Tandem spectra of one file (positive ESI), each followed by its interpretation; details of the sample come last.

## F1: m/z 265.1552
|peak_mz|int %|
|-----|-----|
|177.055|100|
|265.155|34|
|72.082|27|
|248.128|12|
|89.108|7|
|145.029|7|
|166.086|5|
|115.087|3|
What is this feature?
C14H20N2O3, seen as [M+H]+. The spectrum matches Feruloylputrescine, COc1cc(C=CC(=O)NCCCCN)ccc1O (MSI level 2). Regioisomers cannot be ruled out by MS2. Belongs to Phenylpropanoids and polyketides / Cinnamic acids and derivatives. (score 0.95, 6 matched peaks). Observed at 347 s.
Peak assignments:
m/z 72.082 C4H10N+ (C10H11NO3 lost)
m/z 89.108 C4H13N2+ (C10H8O3 lost)
m/z 115.087 C5H11N2O+ (C9H10O2 lost)
m/z 145.029 C9H5O2+ (C5H16N2O lost)
m/z 177.055 C10H9O3+ feruloyl acylium
m/z 248.128 C14H18NO3+ (NH3 lost)
m/z 265.155 C14H21N2O3+ (precursor)

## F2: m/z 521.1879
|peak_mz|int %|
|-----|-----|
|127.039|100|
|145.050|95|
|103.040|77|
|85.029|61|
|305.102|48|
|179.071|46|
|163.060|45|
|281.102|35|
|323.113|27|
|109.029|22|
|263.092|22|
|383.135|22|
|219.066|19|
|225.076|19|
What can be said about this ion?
Ion C22H33O14+, likely [M+H]+ of C22H32O14; structure open. Observed at 389 s.
Peak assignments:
m/z 85.029 C4H5O2+
m/z 103.040 C4H7O3+
m/z 109.029 C6H5O2+
m/z 127.039 C6H7O3+
m/z 145.050 C6H9O4+
m/z 163.060 C6H11O5+
m/z 179.071 C10H11O3+
m/z 219.066 C12H11O4+
m/z 225.076 C11H13O5+
m/z 263.092 C14H15O5+
m/z 281.102 C14H17O6+
m/z 323.113 C16H19O7+ (C6H14O7 lost)
m/z 383.135 C18H23O9+ (C4H10O5 lost)

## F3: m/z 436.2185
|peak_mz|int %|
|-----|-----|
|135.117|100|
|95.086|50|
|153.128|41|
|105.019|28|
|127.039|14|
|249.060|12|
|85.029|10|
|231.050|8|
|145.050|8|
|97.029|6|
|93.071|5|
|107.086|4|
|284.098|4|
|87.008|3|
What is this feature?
Ion C19H34NO10+, likely [M+NH4]+ of C19H30O10; structure open. Likely class: Prenol lipids. Observed at 486 s.
Peak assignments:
m/z 85.029 C4H5O2+
m/z 93.071 C7H9+
m/z 95.086 C7H11+
m/z 97.029 C5H5O2+
m/z 105.019 C3H5O4+
m/z 127.039 C6H7O3+
m/z 135.117 C10H15+
m/z 145.050 C6H9O4+
m/z 153.128 C10H17O+
m/z 231.050 C9H11O7+
m/z 249.060 C9H13O8+ (C10H21NO2 lost)
Chance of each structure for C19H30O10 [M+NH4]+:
CC(C)C1=CC(OC2OC(COC(=O)CC(=O)O)C(O)C(O)C2O)C(C)(O)CC1 9%
CC(C)C1=C(OC2OC(COC(=O)CC(=O)O)C(O)C(O)C2O)CC(C)(O)CC1 6%
something else 85%

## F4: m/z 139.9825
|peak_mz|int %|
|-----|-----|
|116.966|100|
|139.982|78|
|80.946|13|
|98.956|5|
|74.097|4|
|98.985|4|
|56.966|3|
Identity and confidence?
No annotation. Observed at 481 s.

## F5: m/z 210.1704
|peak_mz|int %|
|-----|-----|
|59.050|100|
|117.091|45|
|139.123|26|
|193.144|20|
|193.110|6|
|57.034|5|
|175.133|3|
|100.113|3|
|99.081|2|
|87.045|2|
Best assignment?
Ion C9H24NO4+, likely [M+NH4]+ of C9H20O4; structure open. Likely class: Organooxygen compounds. Observed at 384 s.
Peak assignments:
m/z 57.034 C3H5O+ (C6H19NO3 lost)
m/z 59.050 C3H7O+ (C6H17NO3 lost)
m/z 117.091 C6H13O2+ (C3H11NO2 lost)
m/z 193.144 C9H21O4+ (NH3 lost)
Chance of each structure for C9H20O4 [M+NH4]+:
1-[2-(2-hydroxypropoxy)propoxy]propan-2-ol, CC(O)COCC(C)OCC(C)O 14%
3-[3-(3-hydroxypropoxy)propoxy]propan-1-ol, OCCCOCCCOCCCO 12%
2-[2-(2-hydroxypropoxy)propoxy]propan-1-ol, CC(O)COC(C)COC(C)CO 7%
something else 67%

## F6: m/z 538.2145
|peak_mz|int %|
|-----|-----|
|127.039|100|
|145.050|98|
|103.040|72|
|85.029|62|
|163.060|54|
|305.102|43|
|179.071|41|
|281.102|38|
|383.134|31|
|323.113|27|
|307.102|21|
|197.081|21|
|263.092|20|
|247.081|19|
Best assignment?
Ion C22H36NO14+, likely [M+NH4]+ of C22H32O14; structure open. Observed at 389 s.
Peak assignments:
m/z 85.029 C4H5O2+
m/z 103.040 C4H7O3+
m/z 127.039 C6H7O3+
m/z 145.050 C6H9O4+
m/z 163.060 C6H11O5+
m/z 179.071 C10H11O3+
m/z 197.081 C10H13O4+
m/z 247.081 C10H15O7+
m/z 263.092 C14H15O5+
m/z 281.102 C14H17O6+
m/z 307.102 C12H19O9+

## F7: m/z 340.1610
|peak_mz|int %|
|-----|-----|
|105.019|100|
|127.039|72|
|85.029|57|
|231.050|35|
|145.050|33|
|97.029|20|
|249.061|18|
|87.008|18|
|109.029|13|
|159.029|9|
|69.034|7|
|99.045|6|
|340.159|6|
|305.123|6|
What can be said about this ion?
Ion C13H26NO9+, likely [M+NH4]+ of C13H22O9; structure open. Observed at 453 s.
Peak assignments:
m/z 69.034 C4H5O+
m/z 85.029 C4H5O2+
m/z 87.008 C3H3O3+
m/z 97.029 C5H5O2+
m/z 99.045 C5H7O2+
m/z 105.019 C3H5O4+
m/z 109.029 C6H5O2+
m/z 127.039 C6H7O3+
m/z 145.050 C6H9O4+ (C7H17NO5 lost)
m/z 159.029 C6H7O5+ (C7H19NO4 lost)
m/z 305.123 C13H21O8+ (H2O + NH3 lost)
m/z 340.159 C13H26NO9+ (precursor)
Chance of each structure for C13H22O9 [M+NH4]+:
CCCCOC1OC(COC(=O)CC(=O)O)C(O)C(O)C1O (in silico) 11%
CC(C)COC1OC(COC(=O)CC(=O)O)C(O)C(O)C1O (in silico) 3%
something else 86%

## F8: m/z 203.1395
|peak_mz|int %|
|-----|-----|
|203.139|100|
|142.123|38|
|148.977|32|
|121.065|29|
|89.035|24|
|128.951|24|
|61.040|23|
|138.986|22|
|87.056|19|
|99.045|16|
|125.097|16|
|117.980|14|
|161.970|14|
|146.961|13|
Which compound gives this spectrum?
Ion formula C9H19N2O3+; adduct and structure open. Observed at 406 s.
Peak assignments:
m/z 87.056 C3H7N2O+ (C6H12O2 lost)
m/z 89.035 C2H5N2O2+ (C7H14O lost)
m/z 99.045 C5H7O2+ (C4H12N2O lost)
m/z 121.065 C8H9O+ (CH10N2O2 lost)
m/z 125.097 C8H13O+ (CH6N2O2 lost)
m/z 142.123 C8H16NO+ (CH3NO2 lost)
m/z 203.139 C9H19N2O3+ (precursor)

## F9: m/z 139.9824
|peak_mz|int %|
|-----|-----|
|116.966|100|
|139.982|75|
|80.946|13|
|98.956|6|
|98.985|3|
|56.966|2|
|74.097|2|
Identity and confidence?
Not annotated. Observed at 383 s.

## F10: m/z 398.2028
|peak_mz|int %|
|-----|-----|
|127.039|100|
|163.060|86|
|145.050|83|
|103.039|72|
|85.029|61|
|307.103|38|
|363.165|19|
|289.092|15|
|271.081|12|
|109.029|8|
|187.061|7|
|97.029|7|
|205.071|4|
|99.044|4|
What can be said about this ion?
Ion C16H32NO10+, likely [M+NH4]+ of C16H28O10; structure open. Observed at 486 s.
Peak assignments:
m/z 85.029 C4H5O2+
m/z 97.029 C5H5O2+
m/z 99.044 C5H7O2+
m/z 103.039 C4H7O3+
m/z 109.029 C6H5O2+
m/z 127.039 C6H7O3+
m/z 145.050 C6H9O4+
m/z 163.060 C6H11O5+
m/z 187.061 C8H11O5+
m/z 205.071 C8H13O6+ (C8H19NO4 lost)
m/z 363.165 C16H27O9+ (H2O + NH3 lost)
Chance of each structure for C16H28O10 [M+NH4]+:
CCC(C)OC1OC(COC(=O)CC(C)(O)CC(=O)O)C(O)C(O)C1O (in silico) 9%
CCCCOC1OC(COC(=O)CC(C)(O)CC(=O)O)C(O)C(O)C1O (in silico) 4%
CC(C)COC1OC(COC(=O)CC(C)(O)CC(=O)O)C(O)C(O)C1O (in silico) 3%
something else 84%

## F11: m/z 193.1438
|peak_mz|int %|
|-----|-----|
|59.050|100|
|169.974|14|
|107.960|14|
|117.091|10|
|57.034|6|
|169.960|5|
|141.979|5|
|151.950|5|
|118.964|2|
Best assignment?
Ion C9H21O4+, likely [M+H]+ of C9H20O4; structure open. Likely class: Organooxygen compounds. Observed at 381 s.
Peak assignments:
m/z 57.034 C3H5O+ (C6H16O3 lost)
m/z 59.050 C3H7O+ (C6H14O3 lost)
m/z 117.091 C6H13O2+ (C3H8O2 lost)
Chance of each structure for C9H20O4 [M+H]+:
2-[2-(2-hydroxypropoxy)propoxy]propan-1-ol, CC(O)COC(C)COC(C)CO 19%
3-[3-(3-hydroxypropoxy)propoxy]propan-1-ol, OCCCOCCCOCCCO 5%
1-[2-(2-hydroxypropoxy)propoxy]propan-2-ol, CC(O)COCC(C)OCC(C)O 3%
something else 73%

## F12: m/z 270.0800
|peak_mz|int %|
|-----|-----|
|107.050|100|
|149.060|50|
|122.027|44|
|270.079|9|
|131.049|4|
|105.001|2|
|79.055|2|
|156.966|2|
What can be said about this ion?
Ion C12H16NO4S+, likely [M+H]+ of C12H15NO4S; structure open. Likely class: Carboxylic acids and derivatives. Observed at 360 s.
Peak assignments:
m/z 107.050 C7H7O+ (C5H9NO3S lost)
m/z 122.027 C3H8NO2S+ (C9H8O2 lost)
m/z 131.049 C9H7O+ (C3H9NO3S lost)
m/z 149.060 C9H9O2+ (C3H7NO2S lost)
m/z 270.079 C12H16NO4S+ (precursor)
Chance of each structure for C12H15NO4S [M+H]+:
NC(CSC(CC(=O)O)c1ccccc1)C(=O)O (in silico) 21%
something else 79%

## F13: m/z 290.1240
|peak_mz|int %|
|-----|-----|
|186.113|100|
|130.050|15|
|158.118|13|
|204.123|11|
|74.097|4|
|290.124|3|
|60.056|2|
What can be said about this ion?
Ion formula probably C12H20NO7+. Likely class: Carboxylic acids and derivatives. Observed at 412 s.
Peak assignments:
m/z 74.097 C4H12N+
m/z 130.050 C5H8NO3+ (C7H12O4 lost)
m/z 158.118 C8H16NO2+ (C4H4O5 lost)
m/z 186.113 C9H16NO3+ (C3H4O4 lost)
m/z 204.123 C9H18NO4+ (C3H2O3 lost)
m/z 290.124 C12H20NO7+ (precursor)

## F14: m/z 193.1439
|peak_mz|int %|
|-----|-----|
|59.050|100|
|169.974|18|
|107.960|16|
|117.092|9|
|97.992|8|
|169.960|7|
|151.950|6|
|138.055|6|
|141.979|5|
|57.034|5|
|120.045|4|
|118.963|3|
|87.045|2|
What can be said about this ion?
Ion C9H21O4+, likely [M+H]+ of C9H20O4; structure open. Likely class: Organooxygen compounds. Observed at 347 s.
Peak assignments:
m/z 57.034 C3H5O+ (C6H16O3 lost)
m/z 59.050 C3H7O+ (C6H14O3 lost)
m/z 117.092 C6H13O2+ (C3H8O2 lost)
Chance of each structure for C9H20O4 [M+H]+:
2-[2-(2-hydroxypropoxy)propoxy]propan-1-ol, CC(O)COC(C)COC(C)CO 18%
3-[3-(3-hydroxypropoxy)propoxy]propan-1-ol, OCCCOCCCOCCCO 5%
1-[2-(2-hydroxypropoxy)propoxy]propan-2-ol, CC(O)COCC(C)OCC(C)O 3%
something else 74%

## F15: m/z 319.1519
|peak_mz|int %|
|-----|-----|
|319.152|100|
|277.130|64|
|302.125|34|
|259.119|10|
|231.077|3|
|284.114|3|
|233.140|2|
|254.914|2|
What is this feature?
Ion formula probably C14H19N6O3+. Observed at 361 s.
Peak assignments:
m/z 231.077 C12H11N2O3+ (C2H8N4 lost)
m/z 259.119 C13H15N4O2+ (CH4N2O lost)
m/z 277.130 C13H17N4O3+ (CH2N2 lost)
m/z 284.114 C14H14N5O2+ (H2O + NH3 lost)
m/z 302.125 C14H16N5O3+ (NH3 lost)
m/z 319.152 C14H19N6O3+ (precursor)

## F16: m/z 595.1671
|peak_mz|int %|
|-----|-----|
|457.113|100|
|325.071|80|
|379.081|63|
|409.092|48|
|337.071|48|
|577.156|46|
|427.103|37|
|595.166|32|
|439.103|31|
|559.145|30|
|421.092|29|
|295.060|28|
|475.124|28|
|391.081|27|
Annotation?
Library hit: Vicenin 2; C27H30O15; [M+H]+; O=c1cc(-c2ccc(O)cc2)oc2c(C3OC(CO)C(O)C(O)C3O)c(O)c(C3OC(CO)C(O)C(O)C3O)c(O)c12. Alternative with the same formula: 5,7-dihydroxy-3-(4-hydroxyphenyl)-6,8-bis[3,4,5-trihydroxy-6-(hydroxymethyl)oxan-2-yl]chromen-4-one (O=c1c(-c2ccc(O)cc2)coc2c(C3OC(CO)C(O)C(O)C3O)c(O)c(C3OC(CO)C(O)C(O)C3O)c(O)c12). Belongs to Flavonoids. Observed at 484 s.
Peak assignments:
m/z 295.060 C17H11O5+
m/z 325.071 C18H13O6+
m/z 337.071 C19H13O6+
m/z 427.103 C22H19O9+ (C5H12O6 lost)
m/z 457.113 C23H21O10+ (C4H10O5 lost)
m/z 559.145 C27H27O13+ (2 H2O lost)
m/z 595.166 C27H31O15+ (precursor)

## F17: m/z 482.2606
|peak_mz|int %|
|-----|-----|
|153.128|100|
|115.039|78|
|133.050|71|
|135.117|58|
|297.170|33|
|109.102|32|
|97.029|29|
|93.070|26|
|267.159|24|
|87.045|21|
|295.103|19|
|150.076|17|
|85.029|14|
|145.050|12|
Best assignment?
Ion C21H40NO11+, likely [M+NH4]+ of C21H36O11; structure open. Observed at 479 s.
Peak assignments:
m/z 85.029 C4H5O2+
m/z 87.045 C4H7O2+
m/z 93.070 C7H9+
m/z 97.029 C5H5O2+
m/z 109.102 C8H13+
m/z 115.039 C5H7O3+
m/z 133.050 C5H9O4+
m/z 135.117 C10H15+
m/z 145.050 C6H9O4+
m/z 150.076 C5H12NO4+
m/z 153.128 C10H17O+
m/z 295.103 C11H19O9+ (C10H21NO2 lost)

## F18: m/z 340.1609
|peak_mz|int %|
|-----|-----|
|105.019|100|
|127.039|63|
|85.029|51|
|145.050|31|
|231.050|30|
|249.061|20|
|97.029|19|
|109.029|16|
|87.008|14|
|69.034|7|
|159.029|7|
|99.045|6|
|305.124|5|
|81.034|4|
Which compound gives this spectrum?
Ion C13H26NO9+, likely [M+NH4]+ of C13H22O9; structure open. Observed at 399 s.
Peak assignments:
m/z 69.034 C4H5O+
m/z 85.029 C4H5O2+
m/z 87.008 C3H3O3+
m/z 97.029 C5H5O2+
m/z 99.045 C5H7O2+
m/z 105.019 C3H5O4+
m/z 109.029 C6H5O2+
m/z 127.039 C6H7O3+
m/z 145.050 C6H9O4+ (C7H17NO5 lost)
m/z 159.029 C6H7O5+ (C7H19NO4 lost)
m/z 305.124 C13H21O8+ (H2O + NH3 lost)
Chance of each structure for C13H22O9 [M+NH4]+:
CCCCOC1OC(COC(=O)CC(=O)O)C(O)C(O)C1O (in silico) 11%
CC(C)COC1OC(COC(=O)CC(=O)O)C(O)C(O)C1O (in silico) 3%
something else 86%

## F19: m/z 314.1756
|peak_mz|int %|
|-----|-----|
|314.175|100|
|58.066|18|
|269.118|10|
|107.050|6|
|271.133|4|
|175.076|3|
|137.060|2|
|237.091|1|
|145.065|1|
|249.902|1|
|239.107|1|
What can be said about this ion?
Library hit: Lotusine; C19H24NO3; [M]+; COc1cc2c(cc1O)CC[N+](C)(C)C2Cc1ccc(O)cc1. Ambiguous: Magnocurarine (COc1cc2c(cc1O)C(Cc1ccc(O)cc1)[N+](C)(C)CC2) fits too. (Organoheterocyclic compounds / Isoquinolines and derivatives). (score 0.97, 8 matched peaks). Observed at 374 s.
Peak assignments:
m/z 58.066 C3H8N+
m/z 107.050 C7H7O+
m/z 137.060 C8H9O2+ (C11H15NO lost)
m/z 145.065 C10H9O+ (C9H15NO2 lost)
m/z 175.076 C11H11O2+ (C8H13NO lost)
m/z 237.091 C16H13O2+ (C3H11NO lost)
m/z 269.118 C17H17O3+ (C2H7N lost)
m/z 271.133 C17H19O3+ (C2H5N lost)
m/z 314.175 C19H24NO3+ (precursor)

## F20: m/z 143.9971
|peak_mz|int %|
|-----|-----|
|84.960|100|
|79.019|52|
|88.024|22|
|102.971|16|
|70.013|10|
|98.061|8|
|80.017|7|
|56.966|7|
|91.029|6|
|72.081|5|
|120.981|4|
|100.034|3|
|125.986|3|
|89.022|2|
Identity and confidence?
Unassigned. Observed at 491 s.

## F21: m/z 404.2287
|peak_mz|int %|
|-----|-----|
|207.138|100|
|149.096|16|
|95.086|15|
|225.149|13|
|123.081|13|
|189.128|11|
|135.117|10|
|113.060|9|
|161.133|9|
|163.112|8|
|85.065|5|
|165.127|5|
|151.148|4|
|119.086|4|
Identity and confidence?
Ion C19H34NO8+, likely [M+NH4]+ of C19H30O8; structure open. Observed at 429 s.
Peak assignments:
m/z 85.065 C5H9O+
m/z 95.086 C7H11+
m/z 113.060 C6H9O2+
m/z 123.081 C8H11O+
m/z 135.117 C10H15+
m/z 149.096 C10H13O+
m/z 151.148 C11H19+
m/z 161.133 C12H17+
m/z 163.112 C11H15O+
m/z 165.127 C11H17O+
m/z 189.128 C13H17O+
m/z 207.138 C13H19O2+ (C6H15NO6 lost)
m/z 225.149 C13H21O3+ (C6H13NO5 lost)

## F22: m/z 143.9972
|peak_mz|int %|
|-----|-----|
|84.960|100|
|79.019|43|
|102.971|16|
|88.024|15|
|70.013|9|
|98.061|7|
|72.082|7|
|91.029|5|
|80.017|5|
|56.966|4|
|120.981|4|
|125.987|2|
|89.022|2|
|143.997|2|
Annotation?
Unassigned. Observed at 427 s.

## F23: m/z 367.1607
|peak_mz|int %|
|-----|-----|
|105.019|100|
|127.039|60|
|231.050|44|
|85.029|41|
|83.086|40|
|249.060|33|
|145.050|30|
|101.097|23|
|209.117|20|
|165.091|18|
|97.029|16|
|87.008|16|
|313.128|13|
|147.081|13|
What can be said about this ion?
Ion C15H27O10+, likely [M+H]+ of C15H26O10; structure open. Observed at 387 s.
Peak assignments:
m/z 83.086 C6H11+
m/z 85.029 C4H5O2+
m/z 87.008 C3H3O3+
m/z 97.029 C5H5O2+
m/z 101.097 C6H13O+
m/z 105.019 C3H5O4+
m/z 127.039 C6H7O3+
m/z 145.050 C6H9O4+
m/z 147.081 C10H11O+
m/z 165.091 C10H13O2+
m/z 209.117 C12H17O3+ (C3H10O7 lost)
m/z 249.060 C9H13O8+ (C6H14O2 lost)

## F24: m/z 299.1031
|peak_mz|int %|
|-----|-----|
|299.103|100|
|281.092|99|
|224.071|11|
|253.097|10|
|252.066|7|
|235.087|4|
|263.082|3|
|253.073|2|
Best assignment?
Ion C16H15N2O4+, likely [M+H]+ of C16H14N2O4; structure open. Likely class: Anthracenes. Observed at 365 s.
Peak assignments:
m/z 224.071 C14H10NO2+ (C2H5NO2 lost)
m/z 252.066 C15H10NO3+ (CH5NO lost)
m/z 253.097 C15H13N2O2+ (CH2O2 lost)
m/z 281.092 C16H13N2O3+ (H2O lost)
m/z 299.103 C16H15N2O4+ (precursor)
Chance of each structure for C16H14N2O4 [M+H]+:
amlexanox, CC(C)c1ccc2oc3nc(N)c(C(=O)O)cc3c(=O)c2c1 30%
Nybomycin, Cc1cc(=O)n2c3c(c4c(cc13)c(CO)cc(=O)n4C)OC2 6%
1,4-bis(hydroxymethylamino)anthracene-9,10-dione, O=C1c2ccccc2C(=O)c2c(NCO)ccc(NCO)c21 4%
something else 60%

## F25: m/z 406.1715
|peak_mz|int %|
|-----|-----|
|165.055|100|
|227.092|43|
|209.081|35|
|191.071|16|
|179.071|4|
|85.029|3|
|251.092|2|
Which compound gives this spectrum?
Ion C17H28NO10+, likely [M+NH4]+ of C17H24O10; structure open. Observed at 494 s.
Peak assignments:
m/z 165.055 C9H9O3+
m/z 191.071 C11H11O3+
m/z 209.081 C11H13O4+ (C6H15NO6 lost)
m/z 227.092 C11H15O5+ (C6H13NO5 lost)

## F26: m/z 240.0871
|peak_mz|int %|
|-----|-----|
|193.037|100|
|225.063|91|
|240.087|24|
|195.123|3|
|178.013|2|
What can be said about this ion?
Best formula C11H13NO5 as [M+H]+; not identified further. Observed at 401 s.
Peak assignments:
m/z 193.037 C9H7NO4+•
m/z 225.063 C10H11NO5+•
m/z 240.087 C11H14NO5+ (precursor)

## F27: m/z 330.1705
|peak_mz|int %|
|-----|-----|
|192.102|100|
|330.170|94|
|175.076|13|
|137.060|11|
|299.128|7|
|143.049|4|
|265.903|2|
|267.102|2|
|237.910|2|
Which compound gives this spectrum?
Reticuline, C19H23NO4, [M+H]+, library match (level 2). SMILES COc1ccc(CC2c3cc(O)c(OC)cc3CCN2C)cc1O. Class: Organoheterocyclic compounds > Isoquinolines and derivatives. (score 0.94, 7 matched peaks). Observed at 496 s.
Peak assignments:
m/z 137.060 C8H9O2+ (C11H15NO2 lost)
m/z 143.049 C10H7O+ (C9H17NO3 lost)
m/z 175.076 C11H11O2+ (C8H13NO2 lost)
m/z 192.102 C11H14NO2+ (C8H10O2 lost)
m/z 267.102 C17H15O3+ (C2H9NO lost)
m/z 299.128 C18H19O4+ (CH5N lost)
m/z 330.170 C19H24NO4+ (precursor)

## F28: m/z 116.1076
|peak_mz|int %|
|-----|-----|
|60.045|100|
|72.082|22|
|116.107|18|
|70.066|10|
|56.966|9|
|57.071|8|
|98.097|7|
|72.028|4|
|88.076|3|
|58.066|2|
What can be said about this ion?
Ion formula C6H14NO+; adduct and structure open. Observed at 413 s.
Peak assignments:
m/z 57.071 C4H9+ (C2H5NO lost)
m/z 60.045 C2H6NO+ (C4H8 lost)
m/z 70.066 C4H8N+ (C2H6O lost)
m/z 72.082 C4H10N+ (C2H4O lost)
m/z 98.097 C6H12N+ (H2O lost)
m/z 116.107 C6H14NO+ (precursor)

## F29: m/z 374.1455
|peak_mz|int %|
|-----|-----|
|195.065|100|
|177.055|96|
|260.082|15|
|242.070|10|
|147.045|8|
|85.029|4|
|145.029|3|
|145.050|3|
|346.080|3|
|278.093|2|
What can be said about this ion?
Ion C16H24NO9+, likely [M+NH4]+ of C16H20O9; structure open. Likely class: Organooxygen compounds. Observed at 419 s.
Peak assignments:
m/z 147.045 C9H7O2+
m/z 177.055 C10H9O3+ (C6H15NO6 lost)
m/z 195.065 C10H11O4+ (C6H13NO5 lost)
Chance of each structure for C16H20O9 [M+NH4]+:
COc1cc(C=CC(=O)O)ccc1OC1OC(CO)C(O)C(O)C1O 45%
Feruloyl Hexoside, COc1cc(C=CC(=O)OC2OC(CO)C(O)C(O)C2O)ccc1O 12%
COc1ccc(C=CC(=O)O)cc1OC1OC(CO)C(O)C(O)C1O 4%
something else 39%

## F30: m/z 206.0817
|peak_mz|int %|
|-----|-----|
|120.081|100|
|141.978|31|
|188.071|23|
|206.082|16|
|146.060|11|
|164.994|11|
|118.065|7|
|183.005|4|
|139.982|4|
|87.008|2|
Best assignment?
Ion formula C11H12NO3+; adduct and structure open. Possibly formed in the source. Observed at 493 s.
Peak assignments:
m/z 118.065 C8H8N+ (C3H4O3 lost)
m/z 120.081 C8H10N+ (C3H2O3 lost)
m/z 146.060 C9H8NO+ (C2H4O2 lost)
m/z 188.071 C11H10NO2+ (H2O lost)
m/z 206.082 C11H12NO3+ (precursor)

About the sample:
Organism or sample type: Piper sarmentosum
Mass spectrometer: Q Exactive
Run details: material: stem
Title: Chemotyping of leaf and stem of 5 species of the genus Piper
